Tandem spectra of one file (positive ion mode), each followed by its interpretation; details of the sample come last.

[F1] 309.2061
277.2159 | 100; 277.1796 | 44; 165.1272 | 17 [C11H17O+ (C7H12O3 lost)]; 161.1322 | 14 [C12H17+ (C6H12O4 lost)]; 151.1115 | 20 [C10H15O+ (C8H14O3 lost)]; 147.1165 | 17 [C11H15+ (C7H14O4 lost)]; 135.1166 | 24 [C10H15+ (C8H14O4 lost)]; 133.1009 | 22 [C10H13+ (C8H16O4 lost)]; 121.1009 | 34 [C9H13+ (C9H16O4 lost)]; 119.0852 | 17 [C9H11+ (C9H18O4 lost)]; 109.1009 | 30 [C8H13+]; 107.0853 | 24 [C8H11+]; 99.0802 | 16 [C6H11O+]; 97.1008 | 15 [C7H13+]; 95.0852 | 44 [C7H11+]; 93.0696 | 31 [C7H9+]; 83.0852 | 24 [C6H11+]; 81.0696 | 41 [C6H9+]; 79.0539 | 16 [C6H7+]; 71.0852 | 16 [C5H11+]; 69.0696 | 25 [C5H9+]; 67.0540 | 28 [C5H7+].
-> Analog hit: FA 18:3;O | [M+H]+ | delta +13.9793 | +O -H2. Formula C18H28O4, [M+H]+. Treat the relationship as a lead only. Retention time: 10.4 min.

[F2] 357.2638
293.2109 | 25; 279.2316 | 68 [C18H31O2+ (C2H6O3 lost)]; 275.2003 | 29; 265.2523 | 28; 247.2418 | 25; 247.2053 | 34; 229.1947 | 33; 193.1220 | 45; 149.1322 | 30 [C11H17+]; 147.1165 | 21 [C11H15+]; 135.1165 | 55 [C10H15+]; 123.1165 | 34 [C9H15+]; 121.1008 | 55 [C9H13+]; 109.1009 | 67 [C8H13+]; 107.0852 | 30 [C8H11+]; 97.1008 | 29 [C7H13+]; 95.0851 | 100 [C7H11+]; 93.0695 | 24 [C7H9+]; 83.0851 | 41 [C6H11+]; 81.0695 | 87 [C6H9+]; 69.0696 | 47 [C5H9+]; 67.0539 | 38 [C5H7+].
-> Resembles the [M+H]+ spectrum of FA 18:1;O2 (m/z 315.2530); the precursor differs by +C2H2O. So [M+H]+ of C20H36O5. Treat the relationship as a lead only. Retention time: 10.5 min.

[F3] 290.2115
290.2120 | 100 [C18H28NO2+ precursor]; 272.1995 | 18 [C18H26NO+ (H2O lost)]; 192.1380 | 42 [C12H18NO+ (C6H10O lost)]; 178.1224 | 29 [C11H16NO+ (C7H12O lost)]; 169.0858 | 18; 164.1067 | 72 [C10H14NO+ (C8H14O lost)]; 161.0808 | 17; 147.1163 | 23 [C11H15+ (C7H13NO2 lost)]; 146.1043 | 17; 143.0698 | 16; 134.1041 | 17; 133.1008 | 21 [C10H13+ (C8H15NO2 lost)]; 125.0959 | 16 [C8H13O+ (C10H15NO lost)]; 123.0801 | 16 [C8H11O+ (C10H17NO lost)]; 121.1010 | 21 [C9H13+ (C9H15NO2 lost)]; 111.0436 | 24 [C6H7O2+ (C12H21N lost)]; 109.1009 | 19 [C8H13+ (C10H15NO2 lost)]; 107.0852 | 25 [C8H11+ (C10H17NO2 lost)]; 95.0853 | 21 [C7H11+ (C11H17NO2 lost)]; 93.0695 | 28 [C7H9+ (C11H19NO2 lost)]; 81.0694 | 23 [C6H9+]; 67.0540 | 24 [C5H7+].
-> The ion is C18H28NO2+. Retention time: 10.6 min.

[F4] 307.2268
291.2314 | 19; 291.1951 | 16; 277.2160 | 100 [C18H29O2+ (CH2O lost)]; 249.2211 | 15; 153.0907 | 18; 151.1115 | 19 [C10H15O+ (C9H16O2 lost)]; 147.1166 | 17 [C11H15+ (C8H16O3 lost)]; 139.0751 | 41 [C8H11O2+ (C11H20O lost)]; 135.1166 | 18 [C10H15+ (C9H16O3 lost)]; 133.1009 | 22 [C10H13+ (C9H18O3 lost)]; 121.1009 | 22 [C9H13+ (C10H18O3 lost)]; 119.0852 | 17 [C9H11+ (C10H20O3 lost)]; 109.1009 | 36 [C8H13+ (C11H18O3 lost)]; 107.0852 | 27 [C8H11+]; 97.1009 | 16 [C7H13+]; 95.0852 | 48 [C7H11+]; 93.0696 | 29 [C7H9+]; 83.0852 | 27 [C6H11+]; 81.0696 | 46 [C6H9+]; 71.0853 | 18 [C5H11+]; 69.0696 | 31 [C5H9+]; 67.0540 | 30 [C5H7+].
-> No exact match. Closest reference: FA 18:3;O ([M+H-H2O]+ 277.2162), shifted by +30.0106 (+CH2O). Ion formula C19H31O3+. The link is tentative. Retention time: 10.6 min.

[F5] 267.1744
267.1740 | 100 [C19H23O+ precursor]; 249.1635 | 7 [C19H21+ (H2O lost)]; 225.1273 | 8 [C16H17O+ (C3H6 lost)]; 211.1114 | 42 [C15H15O+ (C4H8 lost)]; 207.1165 | 7 [C16H15+ (C3H8O lost)]; 193.1008 | 9 [C15H13+ (C4H10O lost)]; 183.1165 | 6 [C14H15+ (C5H8O lost)]; 169.1008 | 12 [C13H13+ (C6H10O lost)]; 157.1008 | 6 [C12H13+ (C7H10O lost)]; 133.1009 | 7 [C10H13+ (C9H10O lost)]; 123.0800 | 6 [C8H11O+ (C11H12 lost)]; 121.1007 | 6 [C9H13+ (C10H10O lost)]; 119.0851 | 9 [C9H11+ (C10H12O lost)]; 109.1010 | 11 [C8H13+ (C11H10O lost)]; 107.0852 | 8 [C8H11+ (C11H12O lost)]; 105.0696 | 7 [C8H9+ (C11H14O lost)]; 95.0851 | 15 [C7H11+ (C12H12O lost)]; 93.0695 | 8 [C7H9+ (C12H14O lost)]; 83.0852 | 7 [C6H11+ (C13H12O lost)]; 81.0695 | 15 [C6H9+ (C13H14O lost)]; 69.0695 | 8 [C5H9+ (C14H14O lost)]; 57.0696 | 6 [C4H9+].
-> The ion is C19H23O+. Retention time: 10.7 min.
Structure candidates for C19H24O2 [M+H-H2O]+, most likely first: Methyltrienolone, CC1(O)CCC2C3CCC4=CC(=O)CCC4=C3C=CC21C: 21%; something else: 79%

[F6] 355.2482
323.2214 | 50 [C19H31O4+ (CH4O lost)]; 323.2005 | 11; 291.1951 | 100 [C18H27O3+ (C2H8O2 lost)]; 273.1848 | 10 [C18H25O2+ (C2H10O3 lost)]; 263.2003 | 42 [C17H27O2+ (C3H8O3 lost)]; 211.1327 | 11 [C12H19O3+ (C8H16O2 lost)]; 181.1220 | 27 [C11H17O2+ (C9H18O3 lost)]; 179.1062 | 11 [C11H15O2+ (C9H20O3 lost)]; 163.0751 | 10 [C10H11O2+ (C10H24O3 lost)]; 155.1064 | 18 [C9H15O2+]; 133.1009 | 15 [C10H13+]; 121.1008 | 14 [C9H13+]; 119.0852 | 12 [C9H11+]; 113.0957 | 19 [C7H13O+]; 109.1009 | 18 [C8H13+]; 107.0852 | 12 [C8H11+]; 95.0852 | 23 [C7H11+]; 93.0696 | 13 [C7H9+]; 85.1008 | 13 [C6H13+]; 83.0852 | 9 [C6H11+]; 81.0695 | 16 [C6H9+]; 69.0695 | 13 [C5H9+].
-> C20H35O5+; most likely C20H34O5 as [M+H]+. No structure assigned. Retention time: 10.7 min.

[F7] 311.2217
293.2103 | 20 [C18H29O3+ (H2O lost)]; 279.2318 | 38; 279.1951 | 20; 149.1319 | 21 [C11H17+ (C7H14O4 lost)]; 147.1167 | 20 [C11H15+ (C7H16O4 lost)]; 135.1165 | 39 [C10H15+ (C8H16O4 lost)]; 133.1008 | 27 [C10H13+ (C8H18O4 lost)]; 123.1165 | 22 [C9H15+ (C9H16O4 lost)]; 121.1009 | 67 [C9H13+ (C9H18O4 lost)]; 109.1009 | 44 [C8H13+]; 107.0853 | 47 [C8H11+]; 97.1009 | 46 [C7H13+]; 97.0645 | 32 [C6H9O+]; 95.0853 | 96 [C7H11+]; 93.0696 | 43 [C7H9+]; 85.1009 | 20 [C6H13+]; 83.0852 | 63 [C6H11+]; 81.0696 | 100 [C6H9+]; 79.0539 | 25 [C6H7+]; 71.0852 | 28 [C5H11+]; 69.0696 | 85 [C5H9+]; 67.0540 | 41 [C5H7+].
-> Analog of FA 18:2;O; mass difference +13.9793, +O -H2. Formula C18H30O4, [M+H]+. Suggests CH2 oxidized to a carbonyl. The formula is firmer than the structure. Retention time: 10.7 min.

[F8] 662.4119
613.3585 | 23 [C32H53O11+ (CH7NO lost)]; 571.2239 | 6; 465.3570 | 20 [C28H49O5+ (C5H11NO7 lost)]; 457.2784 | 9 [C24H41O8+]; 443.2641 | 100 [C23H39O8+]; 429.2484 | 9 [C22H37O8+]; 311.2580 | 17 [C19H35O3+]; 248.8448 | 7; 229.1432 | 8 [C12H21O4+]; 203.1276 | 36 [C10H19O4+]; 155.0364 | 6; 153.0909 | 14 [C9H13O2+]; 146.8751 | 8; 125.0959 | 40 [C8H13O+]; 121.1006 | 6 [C9H13+]; 119.0854 | 7 [C9H11+]; 117.0546 | 7 [C5H9O3+]; 111.0438 | 7 [C6H7O2+]; 109.1008 | 9 [C8H13+]; 107.0855 | 10 [C8H11+]; 98.0708 | 7; 97.1009 | 17 [C7H13+].
-> C33H60NO12+; most likely C33H56O12 as [M+NH4]+. No structure assigned. Retention time: 10.8 min.
Structure candidates for C33H56O12 [M+NH4]+, most likely first: COC(=O)CCCCCCCC(=O)OCC(COC(=O)CCCCCCCC(=O)OC)OC(=O)CCCCCCCC(=O)OC (in silico): 17%; something else: 83%

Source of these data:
MS platform: Orbitrap Fusion Lumos
Preparation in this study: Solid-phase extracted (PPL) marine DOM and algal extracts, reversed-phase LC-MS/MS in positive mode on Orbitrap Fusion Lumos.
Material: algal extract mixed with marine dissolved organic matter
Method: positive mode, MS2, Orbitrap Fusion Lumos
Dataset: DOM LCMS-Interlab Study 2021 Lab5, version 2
